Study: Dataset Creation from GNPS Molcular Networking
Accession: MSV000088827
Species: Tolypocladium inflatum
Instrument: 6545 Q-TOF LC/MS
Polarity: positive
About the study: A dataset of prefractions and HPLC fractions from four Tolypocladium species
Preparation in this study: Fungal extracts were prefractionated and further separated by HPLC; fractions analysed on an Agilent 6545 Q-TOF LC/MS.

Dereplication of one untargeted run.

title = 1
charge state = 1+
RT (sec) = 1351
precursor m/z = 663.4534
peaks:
  m/z:57.070; abundance:785; annotation:C4H9+
  m/z:91.055; abundance:114; annotation:C7H7+
  m/z:121.066; abundance:153; annotation:C8H9O+
  m/z:133.100; abundance:43
  m/z:251.045; abundance:276
  m/z:307.108; abundance:67; annotation:C16H20O4P+
  m/z:327.079; abundance:1000; annotation:C18H16O4P+
  m/z:328.082; abundance:189
  m/z:329.091; abundance:83
  m/z:383.141; abundance:527; annotation:C22H24O4P+
  m/z:384.143; abundance:124
  m/z:439.201; abundance:208
  m/z:439.925; abundance:44
  m/z:440.207; abundance:67
Ion C42H64O4P+, likely [M+H]+ of C42H63O4P; structure open. Class: Organic phosphoric acids and derivatives. Estimated probability 0.96.
Candidates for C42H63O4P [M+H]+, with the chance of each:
  Tris(2,4-di-tert-butylphenyl)phosphate, CC(C)(C)c1ccc(OP(=O)(Oc2ccc(C(C)(C)C)cc2C(C)(C)C)Oc2ccc(C(C)(C)C)cc2C(C)(C)C)c(C(C)(C)C)c1, p=0.46
  tris[2-(2,4,4-trimethylpentan-2-yl)phenyl] phosphate, CC(C)(C)CC(C)(C)c1ccccc1OP(=O)(Oc1ccccc1C(C)(C)CC(C)(C)C)Oc1ccccc1C(C)(C)CC(C)(C)C, p=0.05
  not listed, p=0.49

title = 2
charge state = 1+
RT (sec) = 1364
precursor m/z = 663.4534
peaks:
  m/z:133.086; abundance:62
  m/z:162.126; abundance:67
  m/z:287.214; abundance:107
  m/z:317.228; abundance:72
  m/z:439.204; abundance:88; annotation:C26H32O4P+
  m/z:440.208; abundance:117
  m/z:495.270; abundance:258
  m/z:496.267; abundance:281
  m/z:551.329; abundance:702; annotation:C34H48O4P+ (C8H16 lost)
  m/z:552.333; abundance:291
  m/z:553.336; abundance:89
  m/z:607.390; abundance:909; annotation:C38H56O4P+ (C4H8 lost)
  m/z:608.392; abundance:276
  m/z:663.453; abundance:1000; annotation:C42H64O4P+ precursor
C42H63O4P, seen as [M+H]+. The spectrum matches Tris(2,4-di-tert-butylphenyl)phosphate, CC(C)(C)c1ccc(OP(=O)(Oc2ccc(C(C)(C)C)cc2C(C)(C)C)Oc2ccc(C(C)(C)C)cc2C(C)(C)C)c(C(C)(C)C)c1 (MSI level 2). Class: Organic acids and derivatives > Organic phosphoric acids and derivatives.

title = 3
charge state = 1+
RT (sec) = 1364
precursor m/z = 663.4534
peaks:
  m/z:57.070; abundance:1000; annotation:C4H9+
  m/z:67.053; abundance:171; annotation:C5H7+
  m/z:69.070; abundance:114; annotation:C5H9+
  m/z:91.053; abundance:74
  m/z:147.114; abundance:63
  m/z:215.029; abundance:92
  m/z:251.046; abundance:99
  m/z:312.267; abundance:68
  m/z:327.077; abundance:877; annotation:C18H16O4P+
  m/z:328.081; abundance:240
  m/z:383.141; abundance:637; annotation:C22H24O4P+
  m/z:384.147; abundance:202
  m/z:439.204; abundance:200; annotation:C26H32O4P+
  m/z:440.205; abundance:101
Ion C42H64O4P+, likely [M+H]+ of C42H63O4P; structure open. Class: Organic phosphoric acids and derivatives. Estimated probability 0.94.
Candidates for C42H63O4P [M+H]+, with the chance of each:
  Tris(2,4-di-tert-butylphenyl)phosphate, CC(C)(C)c1ccc(OP(=O)(Oc2ccc(C(C)(C)C)cc2C(C)(C)C)Oc2ccc(C(C)(C)C)cc2C(C)(C)C)c(C(C)(C)C)c1, p=0.46
  tris[2-(2,4,4-trimethylpentan-2-yl)phenyl] phosphate, CC(C)(C)CC(C)(C)c1ccccc1OP(=O)(Oc1ccccc1C(C)(C)CC(C)(C)C)Oc1ccccc1C(C)(C)CC(C)(C)C, p=0.05
  not listed, p=0.49

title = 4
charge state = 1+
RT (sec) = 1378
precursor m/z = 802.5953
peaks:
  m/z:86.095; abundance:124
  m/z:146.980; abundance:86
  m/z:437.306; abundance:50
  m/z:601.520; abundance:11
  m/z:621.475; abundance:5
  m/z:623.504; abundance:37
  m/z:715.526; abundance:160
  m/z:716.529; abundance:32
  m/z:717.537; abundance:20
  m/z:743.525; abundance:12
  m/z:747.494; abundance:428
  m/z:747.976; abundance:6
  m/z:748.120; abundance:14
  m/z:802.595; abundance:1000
Unassigned.

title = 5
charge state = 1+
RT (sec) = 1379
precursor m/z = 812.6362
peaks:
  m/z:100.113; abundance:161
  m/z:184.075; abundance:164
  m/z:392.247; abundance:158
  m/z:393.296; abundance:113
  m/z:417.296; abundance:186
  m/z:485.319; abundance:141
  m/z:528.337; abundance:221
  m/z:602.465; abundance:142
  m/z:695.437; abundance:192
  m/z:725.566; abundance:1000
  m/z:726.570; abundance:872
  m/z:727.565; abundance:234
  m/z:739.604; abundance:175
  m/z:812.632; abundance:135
Unassigned.

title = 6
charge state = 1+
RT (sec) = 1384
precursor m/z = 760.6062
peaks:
  m/z:57.034; abundance:41; annotation:C3H5O+
  m/z:97.100; abundance:29
  m/z:113.059; abundance:92; annotation:C6H9O2+
  m/z:236.148; abundance:67
  m/z:417.295; abundance:58
  m/z:484.400; abundance:39
  m/z:498.376; abundance:70
  m/z:502.410; abundance:289; annotation:C28H56NO6+
  m/z:673.537; abundance:1000
  m/z:674.540; abundance:531
  m/z:675.542; abundance:118
  m/z:686.568; abundance:170
  m/z:687.574; abundance:76
  m/z:760.606; abundance:63; annotation:C46H82NO7+ precursor
Level 3: DGTS 36:4 | C46H81NO7 | [M+H]+.

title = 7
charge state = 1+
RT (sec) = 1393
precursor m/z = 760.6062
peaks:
  m/z:113.058; abundance:98
  m/z:236.149; abundance:338; annotation:C10H22NO5+
  m/z:391.280; abundance:85
  m/z:418.298; abundance:89
  m/z:480.369; abundance:179; annotation:C28H50NO5+
  m/z:484.400; abundance:210; annotation:C28H54NO5+
  m/z:498.378; abundance:287; annotation:C28H52NO6+
  m/z:500.391; abundance:133
  m/z:502.411; abundance:1000; annotation:C28H56NO6+
  m/z:673.538; abundance:892; annotation:C42H73O6+ (C4H9NO lost)
  m/z:674.538; abundance:530
  m/z:686.571; abundance:83; annotation:C43H76NO5+ (C3H6O2 lost)
  m/z:687.571; abundance:95
  m/z:760.606; abundance:134; annotation:C46H82NO7+ precursor
[M+H]+ of DGTS 36:4, C46H81NO7 (rule-based lipid annotation). Only the total of carbons and double bonds is known.

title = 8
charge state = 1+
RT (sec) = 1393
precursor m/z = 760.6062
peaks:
  m/z:57.034; abundance:152; annotation:C3H5O+
  m/z:58.065; abundance:109; annotation:C3H8N+
  m/z:59.073; abundance:92
  m/z:60.082; abundance:49
  m/z:67.054; abundance:61; annotation:C5H7+
  m/z:70.065; abundance:62; annotation:C4H8N+
  m/z:85.028; abundance:42; annotation:C4H5O2+
  m/z:113.058; abundance:85
  m/z:144.101; abundance:182; annotation:C7H14NO2+
  m/z:162.112; abundance:72; annotation:C7H16NO3+
  m/z:236.149; abundance:1000; annotation:C10H22NO5+
  m/z:480.367; abundance:46; annotation:C28H50NO5+
  m/z:484.400; abundance:71; annotation:C28H54NO5+
  m/z:502.410; abundance:103; annotation:C28H56NO6+
Fragments are those of a DGTS or DGTA betaine lipid. Mass fits DGTS 36:4, C46H81NO7, as [M+H]+.

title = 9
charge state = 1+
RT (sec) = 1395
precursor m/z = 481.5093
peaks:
  m/z:55.052; abundance:70
  m/z:57.070; abundance:1000; annotation:C4H9+
  m/z:71.086; abundance:403; annotation:C5H11+
  m/z:72.042; abundance:148
  m/z:73.030; abundance:51
  m/z:135.104; abundance:45
  m/z:227.198; abundance:94
Ion formula C31H65N2O+; adduct and structure open. Estimated probability 1.00.

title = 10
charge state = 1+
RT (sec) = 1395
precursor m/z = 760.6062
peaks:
  m/z:57.034; abundance:78; annotation:C3H5O+
  m/z:58.065; abundance:108; annotation:C3H8N+
  m/z:59.073; abundance:78
  m/z:60.080; abundance:61
  m/z:75.042; abundance:37
  m/z:81.069; abundance:38
  m/z:87.044; abundance:93; annotation:C4H7O2+
  m/z:113.059; abundance:51; annotation:C6H9O2+
  m/z:144.102; abundance:146; annotation:C7H14NO2+
  m/z:162.111; abundance:46
  m/z:236.149; abundance:1000; annotation:C10H22NO5+
  m/z:484.398; abundance:57; annotation:C28H54NO5+
  m/z:502.410; abundance:125; annotation:C28H56NO6+
  m/z:674.542; abundance:39
Fragments are those of a DGTS or DGTA betaine lipid. Mass fits DGTS 36:4, C46H81NO7, as [M+H]+.

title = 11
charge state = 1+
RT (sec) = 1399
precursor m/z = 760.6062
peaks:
  m/z:113.059; abundance:128; annotation:C6H9O2+
  m/z:185.076; abundance:104
  m/z:236.148; abundance:206
  m/z:480.370; abundance:125; annotation:C28H50NO5+
  m/z:482.383; abundance:73; annotation:C28H52NO5+
  m/z:498.377; abundance:343; annotation:C28H52NO6+
  m/z:500.392; abundance:196
  m/z:502.411; abundance:745; annotation:C28H56NO6+
  m/z:673.539; abundance:1000; annotation:C42H73O6+ (C4H9NO lost)
  m/z:674.539; abundance:421
  m/z:675.545; abundance:156
  m/z:686.568; abundance:155
  m/z:687.573; abundance:99
  m/z:760.600; abundance:70; annotation:C46H82NO7+ precursor
DGTS or DGTA betaine lipid; DGTS 36:4; C46H81NO7; [M+H]+.

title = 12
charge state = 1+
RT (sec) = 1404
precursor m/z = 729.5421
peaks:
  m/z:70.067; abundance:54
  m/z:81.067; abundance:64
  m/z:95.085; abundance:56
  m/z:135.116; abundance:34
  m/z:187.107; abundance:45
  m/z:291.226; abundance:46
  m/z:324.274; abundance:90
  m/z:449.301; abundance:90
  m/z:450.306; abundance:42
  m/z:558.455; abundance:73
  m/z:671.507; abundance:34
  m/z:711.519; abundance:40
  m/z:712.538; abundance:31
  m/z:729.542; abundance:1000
Unassigned.

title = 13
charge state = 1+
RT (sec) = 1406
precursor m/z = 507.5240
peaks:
  m/z:57.070; abundance:103; annotation:C4H9+
  m/z:97.100; abundance:61
  m/z:207.099; abundance:20
  m/z:214.253; abundance:118; annotation:C14H32N+
  m/z:215.252; abundance:28
  m/z:268.260; abundance:32
  m/z:268.301; abundance:233; annotation:C18H38N+
  m/z:269.308; abundance:62
  m/z:270.279; abundance:11; annotation:C17H36NO+
  m/z:409.409; abundance:6
  m/z:507.524; abundance:1000; annotation:C33H67N2O+ precursor
Ion formula C33H67N2O+; adduct and structure open. Estimated probability 0.97.

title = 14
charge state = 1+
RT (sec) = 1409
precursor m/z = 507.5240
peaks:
  m/z:55.054; abundance:463; annotation:C4H7+
  m/z:57.069; abundance:1000; annotation:C4H9+
  m/z:62.989; abundance:79
  m/z:69.070; abundance:458; annotation:C5H9+
  m/z:71.085; abundance:282; annotation:C5H11+
  m/z:83.086; abundance:231; annotation:C6H11+
  m/z:85.100; abundance:714
  m/z:97.066; abundance:218
  m/z:97.100; abundance:104; annotation:C7H13+
  m/z:111.116; abundance:91
  m/z:214.252; abundance:197
  m/z:215.254; abundance:89
  m/z:268.299; abundance:646
Ion formula C33H67N2O+; adduct and structure open. Estimated probability 0.99.

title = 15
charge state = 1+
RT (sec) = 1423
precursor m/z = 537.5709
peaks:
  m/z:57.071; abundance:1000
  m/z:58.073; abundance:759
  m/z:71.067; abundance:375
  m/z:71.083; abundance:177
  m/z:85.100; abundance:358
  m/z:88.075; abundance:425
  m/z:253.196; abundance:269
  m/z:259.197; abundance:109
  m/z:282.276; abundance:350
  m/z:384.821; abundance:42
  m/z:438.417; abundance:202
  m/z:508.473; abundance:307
Not annotated.

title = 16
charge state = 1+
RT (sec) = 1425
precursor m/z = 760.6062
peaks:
  m/z:144.101; abundance:250
  m/z:184.072; abundance:108
  m/z:236.149; abundance:245; annotation:C10H22NO5+
  m/z:369.296; abundance:81
  m/z:480.366; abundance:129
  m/z:484.400; abundance:173; annotation:C28H54NO5+
  m/z:498.375; abundance:420
  m/z:500.392; abundance:200
  m/z:502.410; abundance:945; annotation:C28H56NO6+
  m/z:673.537; abundance:1000
  m/z:674.540; abundance:612
  m/z:675.536; abundance:133; annotation:C45H71O4+ (CH11NO3 lost)
  m/z:686.567; abundance:415
  m/z:687.576; abundance:106
Level 3: DGTS 36:4 | C46H81NO7 | [M+H]+.

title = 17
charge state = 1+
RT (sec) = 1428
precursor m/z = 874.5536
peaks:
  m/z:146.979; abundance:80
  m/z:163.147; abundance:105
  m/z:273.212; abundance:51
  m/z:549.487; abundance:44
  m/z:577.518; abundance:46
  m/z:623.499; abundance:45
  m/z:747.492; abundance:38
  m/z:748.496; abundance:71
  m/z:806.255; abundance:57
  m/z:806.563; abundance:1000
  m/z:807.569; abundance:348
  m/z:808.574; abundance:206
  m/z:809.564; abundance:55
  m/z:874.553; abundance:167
No annotation.

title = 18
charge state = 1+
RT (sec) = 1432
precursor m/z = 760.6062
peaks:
  m/z:85.027; abundance:133
  m/z:184.073; abundance:89
  m/z:236.148; abundance:397
  m/z:449.341; abundance:94
  m/z:480.367; abundance:125; annotation:C28H50NO5+
  m/z:484.397; abundance:197
  m/z:498.376; abundance:493
  m/z:500.393; abundance:234; annotation:C28H54NO6+
  m/z:502.411; abundance:717; annotation:C28H56NO6+
  m/z:673.537; abundance:1000
  m/z:674.542; abundance:713
  m/z:675.543; abundance:168
  m/z:686.569; abundance:110; annotation:C43H76NO5+ (C3H6O2 lost)
  m/z:687.569; abundance:162
[M+H]+ of DGTS 36:4, C46H81NO7 (rule-based lipid annotation).

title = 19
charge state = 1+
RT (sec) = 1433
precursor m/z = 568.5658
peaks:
  m/z:266.281; abundance:116
  m/z:283.264; abundance:27
  m/z:284.294; abundance:392; annotation:C18H38NO+
  m/z:285.296; abundance:79
  m/z:303.309; abundance:170
  m/z:312.328; abundance:27
  m/z:371.233; abundance:25
  m/z:532.543; abundance:37
  m/z:533.541; abundance:20
  m/z:550.555; abundance:1000; annotation:C36H72NO2+ (H2O lost)
  m/z:551.560; abundance:670
  m/z:552.559; abundance:163
  m/z:553.471; abundance:51
  m/z:568.568; abundance:186; annotation:C36H74NO3+ precursor
[M+H]+ of Cer 36:0;O2, C36H73NO3; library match, given at the level the spectrum supports. Only the total of carbons and double bonds is known. Compound class: ceramide.

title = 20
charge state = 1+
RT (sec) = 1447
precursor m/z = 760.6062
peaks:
  m/z:57.034; abundance:329; annotation:C3H5O+
  m/z:57.070; abundance:129; annotation:C4H9+
  m/z:58.065; abundance:174; annotation:C3H8N+
  m/z:60.081; abundance:101
  m/z:69.069; abundance:94; annotation:C5H9+
  m/z:71.049; abundance:118; annotation:C4H7O+
  m/z:71.086; abundance:99; annotation:C5H11+
  m/z:113.058; abundance:253
  m/z:144.100; abundance:231
  m/z:236.148; abundance:1000
  m/z:498.380; abundance:100; annotation:C28H52NO6+
  m/z:502.407; abundance:275
  m/z:673.535; abundance:90
  m/z:686.566; abundance:90
Lipid: DGTS 36:4 (C46H81NO7, [M+H]+).

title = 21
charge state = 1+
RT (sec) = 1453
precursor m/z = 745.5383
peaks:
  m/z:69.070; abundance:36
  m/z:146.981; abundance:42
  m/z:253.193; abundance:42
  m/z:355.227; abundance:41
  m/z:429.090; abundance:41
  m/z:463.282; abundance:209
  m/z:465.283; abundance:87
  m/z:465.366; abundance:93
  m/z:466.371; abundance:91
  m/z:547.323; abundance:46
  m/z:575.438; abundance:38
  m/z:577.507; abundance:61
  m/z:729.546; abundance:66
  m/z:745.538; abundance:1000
No annotation.

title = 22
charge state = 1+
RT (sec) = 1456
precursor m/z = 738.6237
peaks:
  m/z:57.069; abundance:46; annotation:C4H9+
  m/z:58.036; abundance:46
  m/z:58.065; abundance:53; annotation:C3H8N+
  m/z:59.073; abundance:107
  m/z:60.081; abundance:114
  m/z:69.070; abundance:146; annotation:C5H9+
  m/z:87.042; abundance:47
  m/z:95.084; abundance:64
  m/z:144.101; abundance:99
  m/z:236.148; abundance:1000; annotation:C10H22NO5+
  m/z:237.152; abundance:122
  m/z:456.360; abundance:53
  m/z:474.379; abundance:114; annotation:C26H52NO6+
  m/z:476.384; abundance:45
Lipid: DGTS 34:1 (C44H83NO7, [M+H]+).

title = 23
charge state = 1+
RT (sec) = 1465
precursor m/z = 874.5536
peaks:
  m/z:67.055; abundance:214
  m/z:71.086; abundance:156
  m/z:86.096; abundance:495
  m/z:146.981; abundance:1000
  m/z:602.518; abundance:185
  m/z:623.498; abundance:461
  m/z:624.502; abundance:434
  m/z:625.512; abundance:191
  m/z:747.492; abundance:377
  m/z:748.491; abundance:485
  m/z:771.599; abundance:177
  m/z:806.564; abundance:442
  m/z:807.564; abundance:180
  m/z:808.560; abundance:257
No annotation.

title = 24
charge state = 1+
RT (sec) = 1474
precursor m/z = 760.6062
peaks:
  m/z:57.034; abundance:347; annotation:C3H5O+
  m/z:58.065; abundance:138; annotation:C3H8N+
  m/z:59.073; abundance:93
  m/z:60.081; abundance:135
  m/z:69.069; abundance:118; annotation:C5H9+
  m/z:70.065; abundance:76; annotation:C4H8N+
  m/z:83.085; abundance:81; annotation:C6H11+
  m/z:85.028; abundance:168; annotation:C4H5O2+
  m/z:113.059; abundance:392; annotation:C6H9O2+
  m/z:144.102; abundance:71; annotation:C7H14NO2+
  m/z:162.111; abundance:124
  m/z:236.149; abundance:1000; annotation:C10H22NO5+
  m/z:484.399; abundance:73; annotation:C28H54NO5+
  m/z:502.411; abundance:103; annotation:C28H56NO6+
DGTS 36:4, C46H81NO7, [M+H]+; DGTS or DGTA betaine lipid by its class-specific fragments.

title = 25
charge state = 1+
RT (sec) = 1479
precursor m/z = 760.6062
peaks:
  m/z:57.034; abundance:457; annotation:C3H5O+
  m/z:58.065; abundance:129; annotation:C3H8N+
  m/z:59.073; abundance:86
  m/z:67.055; abundance:124; annotation:C5H7+
  m/z:70.066; abundance:93; annotation:C4H8N+
  m/z:85.028; abundance:148; annotation:C4H5O2+
  m/z:95.084; abundance:73
  m/z:113.061; abundance:112
  m/z:144.103; abundance:244
  m/z:236.149; abundance:1000; annotation:C10H22NO5+
  m/z:484.400; abundance:80; annotation:C28H54NO5+
  m/z:502.408; abundance:161; annotation:C28H56NO6+
  m/z:673.538; abundance:105; annotation:C42H73O6+ (C4H9NO lost)
  m/z:686.571; abundance:128; annotation:C43H76NO5+ (C3H6O2 lost)
DGTS 36:4, C46H81NO7, [M+H]+; DGTS or DGTA betaine lipid by its class-specific fragments.

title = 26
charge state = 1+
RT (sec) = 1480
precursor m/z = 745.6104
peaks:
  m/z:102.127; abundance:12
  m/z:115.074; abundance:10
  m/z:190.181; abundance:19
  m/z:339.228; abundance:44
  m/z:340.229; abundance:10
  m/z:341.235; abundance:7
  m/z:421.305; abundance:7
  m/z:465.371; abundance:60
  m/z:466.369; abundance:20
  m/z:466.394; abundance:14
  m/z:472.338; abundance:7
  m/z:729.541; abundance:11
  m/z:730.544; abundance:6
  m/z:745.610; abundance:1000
Unassigned.

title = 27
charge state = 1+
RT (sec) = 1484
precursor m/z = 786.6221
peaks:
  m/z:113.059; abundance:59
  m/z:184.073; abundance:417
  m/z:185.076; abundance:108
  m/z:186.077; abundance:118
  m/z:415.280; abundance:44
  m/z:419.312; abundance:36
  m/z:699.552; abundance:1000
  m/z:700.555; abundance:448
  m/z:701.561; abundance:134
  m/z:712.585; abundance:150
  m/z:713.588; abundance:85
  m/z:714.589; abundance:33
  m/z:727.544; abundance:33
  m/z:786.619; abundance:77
Not annotated.

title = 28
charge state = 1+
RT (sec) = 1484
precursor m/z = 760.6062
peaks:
  m/z:55.054; abundance:120; annotation:C4H7+
  m/z:57.034; abundance:338; annotation:C3H5O+
  m/z:58.065; abundance:76; annotation:C3H8N+
  m/z:59.072; abundance:82
  m/z:60.081; abundance:87
  m/z:85.028; abundance:179; annotation:C4H5O2+
  m/z:86.097; abundance:74
  m/z:113.058; abundance:372
  m/z:144.101; abundance:112
  m/z:162.112; abundance:88; annotation:C7H16NO3+
  m/z:236.149; abundance:1000; annotation:C10H22NO5+
  m/z:417.295; abundance:84
  m/z:502.411; abundance:82; annotation:C28H56NO6+
  m/z:687.567; abundance:73
Lipid: DGTS 36:4 (C46H81NO7, [M+H]+).

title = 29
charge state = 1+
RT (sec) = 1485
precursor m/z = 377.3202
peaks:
  m/z:55.054; abundance:263; annotation:C4H7+
  m/z:57.069; abundance:105; annotation:C4H9+
  m/z:67.054; abundance:198; annotation:C5H7+
  m/z:69.070; abundance:1000; annotation:C5H9+
  m/z:83.086; abundance:160; annotation:C6H11+
  m/z:93.068; abundance:208
  m/z:95.086; abundance:139; annotation:C7H11+
  m/z:105.068; abundance:170
  m/z:107.084; abundance:265
  m/z:121.100; abundance:95
  m/z:142.078; abundance:336; annotation:C11H10+•
  m/z:157.100; abundance:855
  m/z:158.104; abundance:178
  m/z:159.116; abundance:413
Ion formula C28H41+; adduct and structure open. Estimated probability 0.99.
Candidates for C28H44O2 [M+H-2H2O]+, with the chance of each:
  CC1=C(C=CC2=CCCC3(C)C2CCC3C(C)C=CC(C)C(C)C)CC(O)CC1O, p=0.06
  CC(C)C(C)C=CC(C)C1CCC2C3=C(CCC21C)C1(C)CCC(O)CC1(O)C=C3 (in silico), p=0.05
  not listed, p=0.89

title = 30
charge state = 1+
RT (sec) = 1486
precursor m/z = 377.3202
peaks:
  m/z:57.069; abundance:105; annotation:C4H9+
  m/z:69.070; abundance:499; annotation:C5H9+
  m/z:81.069; abundance:86
  m/z:83.085; abundance:182; annotation:C6H11+
  m/z:97.101; abundance:154; annotation:C7H13+
  m/z:108.088; abundance:61
  m/z:157.101; abundance:347; annotation:C12H13+
  m/z:159.117; abundance:486; annotation:C12H15+
  m/z:169.101; abundance:77; annotation:C13H13+
  m/z:171.117; abundance:134; annotation:C13H15+
  m/z:253.192; abundance:190
  m/z:254.200; abundance:58
  m/z:307.243; abundance:57; annotation:C23H31+ (C5H10 lost)
  m/z:377.320; abundance:1000; annotation:C28H41+ precursor
Ion formula C28H41+; adduct and structure open. Estimated probability 0.99.
Candidates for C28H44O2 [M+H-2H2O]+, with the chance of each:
  CC1=C(C=CC2=CCCC3(C)C2CCC3C(C)C=CC(C)C(C)C)CC(O)CC1O, p=0.06
  CC(C)C(C)C=CC(C)C1CCC2C3=C(CCC21C)C1(C)CCC(O)CC1(O)C=C3 (in silico), p=0.05
  not listed, p=0.89
